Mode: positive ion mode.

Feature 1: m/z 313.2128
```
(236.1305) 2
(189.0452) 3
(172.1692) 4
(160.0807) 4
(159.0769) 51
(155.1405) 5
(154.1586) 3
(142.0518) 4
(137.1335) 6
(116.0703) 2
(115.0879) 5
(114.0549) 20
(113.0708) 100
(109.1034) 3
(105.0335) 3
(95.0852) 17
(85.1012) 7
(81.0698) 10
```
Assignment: The ion is C16H29N2O4+. Likely class: Carboxylic acids and derivatives. Retention 5.3 min.
Assigned peaks: 159.0769: C6H11N2O3+ (C10H18O lost) | 137.1335: C10H17+ (C6H12N2O4 lost) | 114.0549: C5H8NO2+ (C11H21NO2 lost) | 113.0708: C5H9N2O+ | 95.0852: C7H11+ | 85.1012: C6H13+ | 81.0698: C6H9+

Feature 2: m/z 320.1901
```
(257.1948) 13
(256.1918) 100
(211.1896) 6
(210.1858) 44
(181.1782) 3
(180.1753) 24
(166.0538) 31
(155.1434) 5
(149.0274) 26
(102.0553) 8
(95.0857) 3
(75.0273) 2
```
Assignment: Likely formula C15H29NO4S ([M+H]+, ion C15H30NO4S+). Retention 5.4 min.
Assigned peaks: 256.1918: C14H26NO3+ (CH4OS lost) | 210.1858: C13H24NO+ (C2H6O3S lost) | 180.1753: C12H22N+ (C3H8O4S lost) | 166.0538: C5H12NO3S+ (C10H18O lost) | 155.1434: C10H19O+ (C5H11NO3S lost) | 149.0274: C5H9O3S+ (C10H21NO lost) | 102.0553: C4H8NO2+
Candidates for C15H29NO4S [M+H]+, with the chance of each: 16% 2-(decanoylamino)-4-methylsulfinylbutanoic acid, CCCCCCCCCC(=O)NC(CCS(C)=O)C(=O)O (in silico) | 84% none of these

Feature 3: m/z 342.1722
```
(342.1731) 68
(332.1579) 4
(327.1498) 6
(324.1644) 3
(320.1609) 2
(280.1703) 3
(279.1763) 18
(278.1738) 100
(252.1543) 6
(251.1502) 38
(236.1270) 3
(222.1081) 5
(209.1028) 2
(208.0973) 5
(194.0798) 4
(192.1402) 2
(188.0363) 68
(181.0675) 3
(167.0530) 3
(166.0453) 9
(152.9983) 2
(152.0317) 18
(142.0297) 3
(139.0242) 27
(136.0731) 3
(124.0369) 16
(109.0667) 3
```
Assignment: Likely formula C15H29NO4S ([M+Na]+, ion C15H29NNaO4S+). Another ion of the same compound would help confirm this. Retention 5.4 min.
Assigned peaks: 342.1731: C15H29NNaO4S+ precursor | 278.1738: C14H25NNaO3+ (CH4OS lost) | 194.0798: C8H13NNaO3+ (C7H16OS lost) | 188.0363: C5H11NNaO3S+ (C10H18O lost) | 152.0317: C5H7NNaO3+ (C10H22OS lost) | 124.0369: C4H7NNaO2+

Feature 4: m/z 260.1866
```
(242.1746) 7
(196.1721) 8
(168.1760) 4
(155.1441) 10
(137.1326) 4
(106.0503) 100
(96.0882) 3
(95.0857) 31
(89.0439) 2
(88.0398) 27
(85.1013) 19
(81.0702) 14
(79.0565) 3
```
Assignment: Neutral formula C13H25NO4 ([M+H]+); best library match Ser-C10:0, SMILES CCCCCCCCCC(=O)NC(CO)C(=O)O. Retention 5.5 min.
Assigned peaks: 168.1760: C11H22N+ (C2H4O4 lost) | 155.1441: C10H19O+ from *C(=O)CCCCCCCCC | 137.1326: C10H17+ (C3H9NO4 lost) | 106.0503: C3H8NO3+ (C10H18O lost) | 95.0857: C7H11+ (C6H15NO4 lost) | 88.0398: C3H6NO2+ (C10H20O2 lost) | 85.1013: C6H13+ from *CCCCCC | 81.0702: C6H9+ (C7H17NO4 lost)

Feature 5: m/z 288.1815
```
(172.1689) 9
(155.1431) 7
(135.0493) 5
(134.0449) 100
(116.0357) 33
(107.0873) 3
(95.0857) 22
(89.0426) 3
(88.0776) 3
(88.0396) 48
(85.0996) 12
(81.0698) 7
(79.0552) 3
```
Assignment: Likely formula C14H25NO5 ([M+H]+, ion C14H26NO5+). Retention 5.6 min.
Assigned peaks: 155.1431: C10H19O+ (C4H7NO4 lost) | 134.0449: C4H8NO4+ (C10H18O lost) | 95.0857: C7H11+ (C7H15NO5 lost) | 88.0396: C3H6NO2+ | 81.0698: C6H9+
Candidates for C14H25NO5 [M+H]+, with the chance of each: 30% Asp-C10:0, CCCCCCCCCC(=O)NC(CC(=O)O)C(=O)O | 70% none of these

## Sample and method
Mass spectrometer: maXis
Method: LC-MS/MS positive mode, maXis Q-ToF
Material: synthetic N-acyl amide mixture from C10:0 fatty acid
Run type: standard
Project: Synthetic mixtures of acyl amides
Tags: acyl amides, lipid
Repository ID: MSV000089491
